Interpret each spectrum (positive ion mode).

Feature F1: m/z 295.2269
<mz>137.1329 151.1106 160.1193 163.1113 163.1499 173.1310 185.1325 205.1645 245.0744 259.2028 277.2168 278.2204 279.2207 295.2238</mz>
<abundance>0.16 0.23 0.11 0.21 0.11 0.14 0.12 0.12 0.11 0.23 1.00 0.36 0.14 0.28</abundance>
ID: Composition C18H31O3+; not identified further. tR 6.1 min.
Peaks: 295.2238: C18H31O3+ precursor; 277.2168: C18H29O2+ (H2O lost); 259.2028: C18H27O+ (2 H2O lost); 163.1499: C12H19+ (C6H12O3 lost); 163.1113: C11H15O+ (C7H16O2 lost); 151.1106: C10H15O+ (C8H16O2 lost); 137.1329: C10H17+ (C8H14O3 lost)

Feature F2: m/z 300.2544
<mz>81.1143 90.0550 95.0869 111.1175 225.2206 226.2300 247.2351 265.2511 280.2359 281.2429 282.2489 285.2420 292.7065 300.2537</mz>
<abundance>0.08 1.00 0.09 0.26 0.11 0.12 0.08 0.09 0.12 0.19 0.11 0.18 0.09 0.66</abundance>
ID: Composition C17H34NO3+; not identified further. Class: Carboxylic acids and derivatives. tR 6.5 min.
Peaks: 300.2537: C17H34NO3+ precursor; 225.2206: C15H29O+ (C2H5NO2 lost); 111.1175: C8H15+ (C9H19NO3 lost); 95.0869: C7H11+; 90.0550: C3H8NO2+
Chance of each structure for C17H33NO3 [M+H]+: Ala-C14:0, CCCCCCCCCCCCCC(=O)NC(C)C(=O)O (0.09); 2-[methyl(tetradecanoyl)amino]acetic acid, CCCCCCCCCCCCCC(=O)N(C)CC(=O)O (0.04); other (0.87)

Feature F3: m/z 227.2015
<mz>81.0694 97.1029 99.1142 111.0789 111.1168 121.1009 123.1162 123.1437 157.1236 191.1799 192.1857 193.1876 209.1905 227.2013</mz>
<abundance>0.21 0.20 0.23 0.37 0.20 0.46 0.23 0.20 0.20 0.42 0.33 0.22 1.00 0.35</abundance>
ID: Composition C14H27O2+; not identified further. tR 6.5 min.
Peaks: 227.2013: C14H27O2+ precursor; 209.1905: C14H25O+ (H2O lost); 191.1799: C14H23+ (2 H2O lost); 157.1236: C9H17O2+ (C5H10 lost); 123.1162: C9H15+ (C5H12O2 lost); 121.1009: C9H13+ (C5H14O2 lost); 111.1168: C8H15+ (C6H12O2 lost); 111.0789: C7H11O+ (C7H16O lost); 97.1029: C7H13+ (C7H14O2 lost); 81.0694: C6H9+ (C8H18O2 lost)
Chance of each structure for C14H26O2 [M+H]+: delta-Tetradecalactone, CCCCCCCCCC1CCCC(=O)O1 (0.15); other (0.85)

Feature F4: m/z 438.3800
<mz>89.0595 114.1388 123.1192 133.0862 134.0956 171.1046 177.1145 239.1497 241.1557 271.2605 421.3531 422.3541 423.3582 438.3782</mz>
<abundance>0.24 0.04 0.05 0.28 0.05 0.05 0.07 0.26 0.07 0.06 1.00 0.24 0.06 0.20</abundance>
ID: C23H52NO6+; most likely C23H48O6 as [M+NH4]+. No structure assigned. Class: Organooxygen compounds. tR 6.8 min.
Peaks: 438.3782: C23H52NO6+ precursor; 421.3531: C23H49O6+ (NH3 lost); 239.1497: C10H23O6+ (C13H29N lost)
Chance of each structure for C23H48O6 [M+NH4]+: 2-[2-[2-[2-(2-tridecoxyethoxy)ethoxy]ethoxy]ethoxy]ethanol, CCCCCCCCCCCCCOCCOCCOCCOCCOCCO (0.37); CCCCCCCCCCC(C)COCCOCCOCCOCCOCCO (in silico) (0.03); other (0.60)

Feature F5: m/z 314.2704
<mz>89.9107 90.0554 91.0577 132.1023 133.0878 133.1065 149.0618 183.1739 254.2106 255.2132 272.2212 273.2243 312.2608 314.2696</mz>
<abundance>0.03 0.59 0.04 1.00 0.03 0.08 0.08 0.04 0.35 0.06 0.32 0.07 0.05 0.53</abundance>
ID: C18H36NO3+; most likely C18H35NO3 as [M+H]+. No structure assigned. Class: Carboxylic acids and derivatives. tR 7.0 min.
Peaks: 314.2696: C18H36NO3+ precursor; 272.2212: C15H30NO3+ (C3H6 lost); 254.2106: C15H28NO2+ (C3H8O lost); 132.1023: C6H14NO2+ (C12H22O lost); 90.0554: C3H8NO2+
Chance of each structure for C18H35NO3 [M+H]+: propan-2-yl 2-[dodecanoyl(methyl)amino]acetate, CCCCCCCCCCCC(=O)N(C)CC(=O)OC(C)C (0.16); other (0.84)

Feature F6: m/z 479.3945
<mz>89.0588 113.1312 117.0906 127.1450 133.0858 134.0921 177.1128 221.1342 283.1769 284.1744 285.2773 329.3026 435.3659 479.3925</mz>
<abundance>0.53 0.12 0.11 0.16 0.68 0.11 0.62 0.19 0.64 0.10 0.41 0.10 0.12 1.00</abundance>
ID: C26H55O7+; most likely C26H54O7 as [M+H]+. No structure assigned. Class: Organooxygen compounds. tR 7.3 min.
Peaks: 479.3925: C26H55O7+ precursor; 435.3659: C24H51O6+ (C2H4O lost); 329.3026: C20H41O3+ (C6H14O4 lost); 285.2773: C18H37O2+ (C8H18O5 lost); 283.1769: C12H27O7+ (C14H28 lost); 117.0906: C6H13O2+; 113.1312: C8H17+
Chance of each structure for C26H54O7 [M+H]+: 3,6,9,12,15,18-Hexaoxadotriacontan-1-ol, CCCCCCCCCCCCCCOCCOCCOCCOCCOCCOCCO (0.47); other (0.53)

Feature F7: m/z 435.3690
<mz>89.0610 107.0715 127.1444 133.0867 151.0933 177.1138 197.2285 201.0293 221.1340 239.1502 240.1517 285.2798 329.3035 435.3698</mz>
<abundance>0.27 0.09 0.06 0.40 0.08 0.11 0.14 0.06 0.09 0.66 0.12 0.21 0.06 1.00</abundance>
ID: C24H51O6+; most likely C24H50O6 as [M+H]+. No structure assigned. Class: Organooxygen compounds. tR 7.4 min.
Peaks: 435.3698: C24H51O6+ precursor; 329.3035: C20H41O3+ (C4H10O3 lost); 285.2798: C18H37O2+ (C6H14O4 lost); 239.1502: C10H23O6+ (C14H28 lost); 197.2285: C14H29+; 107.0715: C4H11O3+
Chance of each structure for C24H50O6 [M+H]+: CCCCCCCCCCCCCCOCCOCCOCCOCCOCCO (0.47); other (0.53)

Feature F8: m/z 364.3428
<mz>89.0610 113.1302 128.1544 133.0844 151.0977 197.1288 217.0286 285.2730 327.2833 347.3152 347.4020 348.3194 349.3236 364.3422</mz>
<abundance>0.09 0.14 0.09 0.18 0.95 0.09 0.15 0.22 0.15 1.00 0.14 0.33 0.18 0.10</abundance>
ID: Composition C20H46NO4+; not identified further. This ion alone may not settle the call. tR 7.4 min.
Peaks: 364.3422: C20H46NO4+ precursor; 347.3152: C20H43O4+ (NH3 lost); 151.0977: C6H15O4+

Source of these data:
Species: Homo sapiens
Instrument: maXis
Run details: material: skin swab, upper back; time: Week 11; method: reverse phase C18, positive ESI, Maxis Impact II; clinical group: healthy
Dataset: Lululemon clothes study
Keywords: clothes, beauty
MassIVE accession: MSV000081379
